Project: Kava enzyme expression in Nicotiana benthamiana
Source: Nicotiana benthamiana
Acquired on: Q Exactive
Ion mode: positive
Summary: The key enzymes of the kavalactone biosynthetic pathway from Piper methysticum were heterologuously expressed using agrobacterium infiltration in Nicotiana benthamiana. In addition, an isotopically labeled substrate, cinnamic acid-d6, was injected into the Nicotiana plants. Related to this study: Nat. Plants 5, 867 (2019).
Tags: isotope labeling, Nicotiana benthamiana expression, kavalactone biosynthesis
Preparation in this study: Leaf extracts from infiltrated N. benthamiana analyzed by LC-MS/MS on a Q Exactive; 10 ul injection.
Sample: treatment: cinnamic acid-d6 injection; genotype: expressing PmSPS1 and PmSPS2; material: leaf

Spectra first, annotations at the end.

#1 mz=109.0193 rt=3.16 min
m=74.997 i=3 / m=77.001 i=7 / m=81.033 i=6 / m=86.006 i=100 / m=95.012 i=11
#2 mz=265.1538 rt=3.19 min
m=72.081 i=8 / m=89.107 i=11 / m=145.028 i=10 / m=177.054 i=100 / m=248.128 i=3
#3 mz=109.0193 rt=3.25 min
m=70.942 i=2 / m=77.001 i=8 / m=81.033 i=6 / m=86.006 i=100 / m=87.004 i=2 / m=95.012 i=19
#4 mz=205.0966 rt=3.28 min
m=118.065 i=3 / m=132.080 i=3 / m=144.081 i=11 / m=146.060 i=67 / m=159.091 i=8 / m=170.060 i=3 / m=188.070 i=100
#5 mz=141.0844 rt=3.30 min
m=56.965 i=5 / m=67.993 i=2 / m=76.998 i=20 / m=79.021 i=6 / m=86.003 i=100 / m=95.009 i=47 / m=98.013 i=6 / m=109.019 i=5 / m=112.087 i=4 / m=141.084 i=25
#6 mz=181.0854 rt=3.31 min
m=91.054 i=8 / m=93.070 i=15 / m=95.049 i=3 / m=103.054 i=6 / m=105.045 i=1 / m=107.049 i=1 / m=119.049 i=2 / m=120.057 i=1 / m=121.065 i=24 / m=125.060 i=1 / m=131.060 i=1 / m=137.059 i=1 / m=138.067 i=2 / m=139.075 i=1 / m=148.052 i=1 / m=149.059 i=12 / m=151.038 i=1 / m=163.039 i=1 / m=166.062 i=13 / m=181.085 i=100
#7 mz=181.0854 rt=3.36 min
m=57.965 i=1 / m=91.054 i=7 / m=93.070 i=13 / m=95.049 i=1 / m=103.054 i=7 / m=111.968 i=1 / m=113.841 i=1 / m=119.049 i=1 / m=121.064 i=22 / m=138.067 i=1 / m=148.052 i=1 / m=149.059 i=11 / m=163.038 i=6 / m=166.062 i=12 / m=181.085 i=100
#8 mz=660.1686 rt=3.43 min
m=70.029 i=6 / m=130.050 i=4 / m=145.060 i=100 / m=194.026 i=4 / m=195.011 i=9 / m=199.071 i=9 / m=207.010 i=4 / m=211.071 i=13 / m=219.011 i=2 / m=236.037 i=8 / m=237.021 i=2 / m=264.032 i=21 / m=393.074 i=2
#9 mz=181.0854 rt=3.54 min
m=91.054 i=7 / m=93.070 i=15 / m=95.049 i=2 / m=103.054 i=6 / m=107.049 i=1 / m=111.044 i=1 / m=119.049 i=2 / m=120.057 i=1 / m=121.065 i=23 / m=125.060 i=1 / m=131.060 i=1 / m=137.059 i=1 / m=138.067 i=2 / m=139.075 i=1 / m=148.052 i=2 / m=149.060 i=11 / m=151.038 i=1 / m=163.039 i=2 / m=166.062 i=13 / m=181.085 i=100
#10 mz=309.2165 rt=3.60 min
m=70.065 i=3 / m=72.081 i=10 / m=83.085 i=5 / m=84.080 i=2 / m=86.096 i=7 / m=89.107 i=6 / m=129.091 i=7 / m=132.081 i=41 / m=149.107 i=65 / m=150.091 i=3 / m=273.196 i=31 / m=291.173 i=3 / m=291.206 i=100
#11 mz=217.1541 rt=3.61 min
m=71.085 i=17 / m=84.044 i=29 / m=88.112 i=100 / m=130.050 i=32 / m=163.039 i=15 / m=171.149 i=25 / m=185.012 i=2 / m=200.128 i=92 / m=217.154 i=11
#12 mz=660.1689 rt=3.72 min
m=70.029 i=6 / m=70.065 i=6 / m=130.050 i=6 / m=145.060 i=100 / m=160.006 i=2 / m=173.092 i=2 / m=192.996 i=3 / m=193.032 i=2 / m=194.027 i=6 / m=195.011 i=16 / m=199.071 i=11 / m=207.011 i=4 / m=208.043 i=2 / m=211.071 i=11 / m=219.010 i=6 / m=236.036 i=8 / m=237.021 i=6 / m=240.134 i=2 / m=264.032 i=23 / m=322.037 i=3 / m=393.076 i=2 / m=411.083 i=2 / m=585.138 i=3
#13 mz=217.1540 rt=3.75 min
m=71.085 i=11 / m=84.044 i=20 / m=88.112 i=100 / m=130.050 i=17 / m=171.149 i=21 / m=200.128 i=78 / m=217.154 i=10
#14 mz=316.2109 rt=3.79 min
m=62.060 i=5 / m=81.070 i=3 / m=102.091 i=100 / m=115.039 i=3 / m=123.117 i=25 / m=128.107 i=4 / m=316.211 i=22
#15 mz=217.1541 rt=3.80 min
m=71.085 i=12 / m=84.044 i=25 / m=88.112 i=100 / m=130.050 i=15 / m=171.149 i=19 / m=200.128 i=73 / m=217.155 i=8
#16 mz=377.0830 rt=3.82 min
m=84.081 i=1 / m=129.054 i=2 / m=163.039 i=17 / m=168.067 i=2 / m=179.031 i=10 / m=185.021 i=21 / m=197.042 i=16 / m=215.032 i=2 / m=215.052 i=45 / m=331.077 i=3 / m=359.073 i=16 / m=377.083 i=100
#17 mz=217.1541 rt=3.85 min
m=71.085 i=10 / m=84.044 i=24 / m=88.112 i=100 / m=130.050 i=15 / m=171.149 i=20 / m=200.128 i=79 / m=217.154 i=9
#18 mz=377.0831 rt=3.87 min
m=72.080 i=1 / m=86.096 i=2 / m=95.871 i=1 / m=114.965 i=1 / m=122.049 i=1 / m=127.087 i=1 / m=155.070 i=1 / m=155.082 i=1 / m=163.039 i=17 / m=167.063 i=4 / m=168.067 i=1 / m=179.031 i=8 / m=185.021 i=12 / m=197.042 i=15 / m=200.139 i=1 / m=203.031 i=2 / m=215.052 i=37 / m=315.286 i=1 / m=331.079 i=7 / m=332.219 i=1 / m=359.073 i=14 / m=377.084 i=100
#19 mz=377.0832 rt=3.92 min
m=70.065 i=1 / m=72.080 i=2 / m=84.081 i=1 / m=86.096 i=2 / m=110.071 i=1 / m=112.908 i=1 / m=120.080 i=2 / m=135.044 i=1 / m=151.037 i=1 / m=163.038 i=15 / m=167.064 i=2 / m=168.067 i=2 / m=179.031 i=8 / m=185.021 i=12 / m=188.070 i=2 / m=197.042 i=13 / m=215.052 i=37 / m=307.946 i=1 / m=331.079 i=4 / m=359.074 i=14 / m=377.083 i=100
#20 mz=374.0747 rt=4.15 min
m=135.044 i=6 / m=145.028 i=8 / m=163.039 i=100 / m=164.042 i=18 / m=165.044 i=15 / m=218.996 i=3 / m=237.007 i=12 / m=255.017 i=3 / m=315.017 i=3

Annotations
1 (109.0193): Not annotated.
2 (265.1538): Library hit: Feruloylputrescine; C14H20N2O3; [M+H]+; COc1cc(C=CC(=O)NCCCCN)ccc1O.
Annotated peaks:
- 248.128: C14H18NO3+ (NH3 lost)
- 177.054: C10H9O3+ feruloyl acylium
- 145.028: C9H5O2+ (C5H16N2O lost)
- 89.107: C4H13N2+ from *NCCCCN
- 72.081: C4H10N+ from *CCCCN
3 (109.0193): Not annotated.
4 (205.0966): Putatively Tryptophan (C11H12N2O2, [M+H]+): NC(Cc1c[nH]c2ccccc12)C(=O)O Alternative with the same formula: O=C(O)CNCc1c[nH]c2ccccc12.
Annotated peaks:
- 188.070: C11H10NO2+ (NH3 lost)
- 170.060: C11H8NO+ (H2O + NH3 lost)
- 159.091: C10H11N2+ (CH2O2 lost)
- 146.060: C9H8NO+ (C2H5NO lost)
- 144.081: C10H10N+ (CH3NO2 lost)
- 132.080: C9H10N+ (C2H3NO2 lost)
- 118.065: C8H8N+ (C3H5NO2 lost)
5 (141.0844): Unknown.
6 (181.0854): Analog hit: 2,5-Dimethylresorcinol | Cc1cc(O)c(C)c(O)c1 | [M+H]+ | delta +42.0106 | +C2H2O. That gives C10H12O3 ([M+H]+). The link is tentative.
Annotated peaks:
- 181.085: C10H13O3+ precursor
- 166.062: C9H10O3+•
- 139.075: C8H11O2+ (C2H2O lost)
- 137.059: C8H9O2+ (C2H4O lost)
- 121.065: C8H9O+ (C2H4O2 lost)
- 119.049: C8H7O+ (C2H6O2 lost)
- 95.049: C6H7O+ (C4H6O2 lost)
- 93.070: C7H9+ (C3H4O3 lost)
- 91.054: C7H7+ (C3H6O3 lost)
7 (181.0854): The ion is C10H13O3+.
Annotated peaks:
- 181.085: C10H13O3+ precursor
- 166.062: C9H10O3+•
- 149.059: C9H9O2+ (CH4O lost)
- 121.064: C8H9O+ (C2H4O2 lost)
- 119.049: C8H7O+ (C2H6O2 lost)
- 103.054: C8H7+ (C2H6O3 lost)
- 95.049: C6H7O+ (C4H6O2 lost)
- 93.070: C7H9+ (C3H4O3 lost)
- 91.054: C7H7+ (C3H6O3 lost)
Ranked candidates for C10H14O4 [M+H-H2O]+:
- 1-(4-hydroxy-3,5-dimethoxyphenyl)ethanol, COc1cc(C(C)O)cc(OC)c1O: 0.18
- 4-(2-hydroxyethyl)-2,6-dimethoxyphenol, COc1cc(CCO)cc(OC)c1O: 0.04
- none of these: 0.78
8 (660.1686): The ion is C26H34N3O15S+.
Annotated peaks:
- 264.032: C12H10NO4S+
- 236.037: C11H10NO3S+
- 211.071: C9H11N2O4+
- 207.010: C10H7O3S+
- 199.071: C8H11N2O4+
- 195.011: C9H7O3S+
- 145.060: C5H9N2O3+
- 70.029: C3H4NO+
9 (181.0854): The ion is C10H13O3+.
Annotated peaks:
- 181.085: C10H13O3+ precursor
- 166.062: C9H10O3+•
- 151.038: C8H7O3+ (C2H6 lost)
- 149.060: C9H9O2+ (CH4O lost)
- 125.060: C7H9O2+ (C3H4O lost)
- 121.065: C8H9O+ (C2H4O2 lost)
- 119.049: C8H7O+ (C2H6O2 lost)
- 103.054: C8H7+ (C2H6O3 lost)
- 95.049: C6H7O+ (C4H6O2 lost)
- 93.070: C7H9+ (C3H4O3 lost)
- 91.054: C7H7+ (C3H6O3 lost)
Ranked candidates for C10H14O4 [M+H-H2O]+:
- 1-(4-hydroxy-3,5-dimethoxyphenyl)ethanol, COc1cc(C(C)O)cc(OC)c1O: 0.18
- 4-(2-hydroxyethyl)-2,6-dimethoxyphenol, COc1cc(CCO)cc(OC)c1O: 0.04
- none of these: 0.78
10 (309.2165): C17H29N2O3+; most likely C17H28N2O3 as [M+H]+. No structure assigned.
Annotated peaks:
- 291.206: C17H27N2O2+ (H2O lost)
- 273.196: C17H25N2O+ (2 H2O lost)
- 149.107: C9H13N2+ (C8H16O3 lost)
- 132.081: C9H10N+ (C8H19NO3 lost)
- 129.091: C7H13O2+ (C10H16N2O lost)
- 89.107: C4H13N2+
- 86.096: C5H12N+
- 83.085: C6H11+
- 72.081: C4H10N+
11 (217.1541): C10H21N2O3+; most likely C10H20N2O3 as [M+H]+. No structure assigned.
Annotated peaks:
- 217.154: C10H21N2O3+ precursor
- 200.128: C10H18NO3+ (NH3 lost)
- 171.149: C9H19N2O+ (CH2O2 lost)
- 130.050: C5H8NO3+ (C5H13N lost)
- 88.112: C5H14N+ (C5H7NO3 lost)
- 84.044: C4H6NO+ (C6H15NO2 lost)
- 71.085: C5H11+ (C5H10N2O3 lost)
Ranked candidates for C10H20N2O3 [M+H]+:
- 2-amino-5-oxo-5-(pentylamino)pentanoic acid, CCCCCNC(=O)CCC(N)C(=O)O: 0.17
- CC(C)CCNC(=O)CCC(N)C(=O)O (in silico): 0.08
- 2-amino-5-(2-methylbutylamino)-5-oxopentanoic acid, CCC(C)CNC(=O)CCC(N)C(=O)O (in silico): 0.05
- none of these: 0.70
12 (660.1689): The ion is C26H34N3O15S+.
Annotated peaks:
- 264.032: C12H10NO4S+
- 237.021: C11H9O4S+
- 219.010: C11H7O3S+
- 211.071: C9H11N2O4+
- 207.011: C10H7O3S+
- 199.071: C8H11N2O4+
- 195.011: C9H7O3S+
- 194.027: C9H8NO2S+
- 145.060: C5H9N2O3+
- 130.050: C5H8NO3+
- 70.065: C4H8N+
- 70.029: C3H4NO+
13 (217.1540): C10H21N2O3+; most likely C10H20N2O3 as [M+H]+. No structure assigned.
Annotated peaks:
- 217.154: C10H21N2O3+ precursor
- 200.128: C10H18NO3+ (NH3 lost)
- 171.149: C9H19N2O+ (CH2O2 lost)
- 130.050: C5H8NO3+ (C5H13N lost)
- 88.112: C5H14N+ (C5H7NO3 lost)
- 84.044: C4H6NO+ (C6H15NO2 lost)
- 71.085: C5H11+ (C5H10N2O3 lost)
Ranked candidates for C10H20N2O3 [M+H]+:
- 2-amino-5-oxo-5-(pentylamino)pentanoic acid, CCCCCNC(=O)CCC(N)C(=O)O: 0.17
- CC(C)CCNC(=O)CCC(N)C(=O)O (in silico): 0.08
- 2-amino-5-(2-methylbutylamino)-5-oxopentanoic acid, CCC(C)CNC(=O)CCC(N)C(=O)O (in silico): 0.05
- none of these: 0.70
14 (316.2109): C16H30NO5+; most likely C16H29NO5 as [M+H]+. No structure assigned.
Annotated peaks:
- 316.211: C16H30NO5+ precursor
- 123.117: C9H15+ (C7H15NO5 lost)
- 102.091: C5H12NO+
- 62.060: C2H8NO+
Ranked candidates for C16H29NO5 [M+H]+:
- COC(=O)CCC(=O)OCCN1C(C)(C)CC(O)CC1(C)C: 0.11
- CC1(C)CC(OC(=O)CCCC(=O)O)CC(C)(C)N1CCO (in silico): 0.03
- COC(=O)CCC(=O)OC1CC(C)(C)N(CCO)C(C)(C)C1 (in silico): 0.03
- none of these: 0.83
15 (217.1541): C10H21N2O3+; most likely C10H20N2O3 as [M+H]+. No structure assigned.
Annotated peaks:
- 217.155: C10H21N2O3+ precursor
- 200.128: C10H18NO3+ (NH3 lost)
- 171.149: C9H19N2O+ (CH2O2 lost)
- 130.050: C5H8NO3+ (C5H13N lost)
- 88.112: C5H14N+ (C5H7NO3 lost)
- 84.044: C4H6NO+ (C6H15NO2 lost)
- 71.085: C5H11+ (C5H10N2O3 lost)
Ranked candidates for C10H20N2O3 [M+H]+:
- 2-amino-5-oxo-5-(pentylamino)pentanoic acid, CCCCCNC(=O)CCC(N)C(=O)O: 0.17
- CC(C)CCNC(=O)CCC(N)C(=O)O (in silico): 0.08
- 2-amino-5-(2-methylbutylamino)-5-oxopentanoic acid, CCC(C)CNC(=O)CCC(N)C(=O)O (in silico): 0.05
- none of these: 0.70
16 (377.0830): Chlorogenic Acid, C16H18O9, [M+Na]+, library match (level 2). SMILES O=C(C=Cc1ccc(O)c(O)c1)OC1CC(O)(C(=O)O)CC(O)C1O.
Annotated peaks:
- 377.083: C16H18NaO9+ precursor
- 359.073: C16H16NaO8+ (H2O lost)
- 215.052: C7H12NaO6+ (C9H6O3 lost)
- 197.042: C7H10NaO5+ (C9H8O4 lost)
- 185.021: C9H6NaO3+ (C7H12O6 lost)
- 179.031: C7H8NaO4+ (C9H10O5 lost)
- 163.039: C9H7O3+ caffeoyl acylium
17 (217.1541): C10H21N2O3+; most likely C10H20N2O3 as [M+H]+. No structure assigned. Likely class: Carboxylic acids and derivatives.
Annotated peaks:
- 217.154: C10H21N2O3+ precursor
- 200.128: C10H18NO3+ (NH3 lost)
- 171.149: C9H19N2O+ (CH2O2 lost)
- 130.050: C5H8NO3+ (C5H13N lost)
- 88.112: C5H14N+ (C5H7NO3 lost)
- 84.044: C4H6NO+ (C6H15NO2 lost)
- 71.085: C5H11+ (C5H10N2O3 lost)
Ranked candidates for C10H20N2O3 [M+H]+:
- 2-amino-5-oxo-5-(pentylamino)pentanoic acid, CCCCCNC(=O)CCC(N)C(=O)O: 0.17
- CC(C)CCNC(=O)CCC(N)C(=O)O (in silico): 0.08
- 2-amino-5-(2-methylbutylamino)-5-oxopentanoic acid, CCC(C)CNC(=O)CCC(N)C(=O)O (in silico): 0.05
- none of these: 0.70
18 (377.0831): Putatively Chlorogenic Acid (C16H18O9, [M+Na]+): O=C(C=Cc1ccc(O)c(O)c1)OC1CC(O)(C(=O)O)CC(O)C1O.
Annotated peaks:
- 377.084: C16H18NaO9+ precursor
- 359.073: C16H16NaO8+ (H2O lost)
- 215.052: C7H12NaO6+ (C9H6O3 lost)
- 197.042: C7H10NaO5+ (C9H8O4 lost)
- 185.021: C9H6NaO3+ (C7H12O6 lost)
- 179.031: C7H8NaO4+ (C9H10O5 lost)
- 163.039: C9H7O3+ caffeoyl acylium
19 (377.0832): [M+Na]+ of Chlorogenic Acid (C16H18O9); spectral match. O=C(C=Cc1ccc(O)c(O)c1)OC1CC(O)(C(=O)O)CC(O)C1O.
Annotated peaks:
- 377.083: C16H18NaO9+ precursor
- 215.052: C7H12NaO6+ (C9H6O3 lost)
- 197.042: C7H10NaO5+ (C9H8O4 lost)
- 185.021: C9H6NaO3+ (C7H12O6 lost)
- 179.031: C7H8NaO4+ (C9H10O5 lost)
- 163.038: C9H7O3+ caffeoyl acylium
20 (374.0747): Unknown.
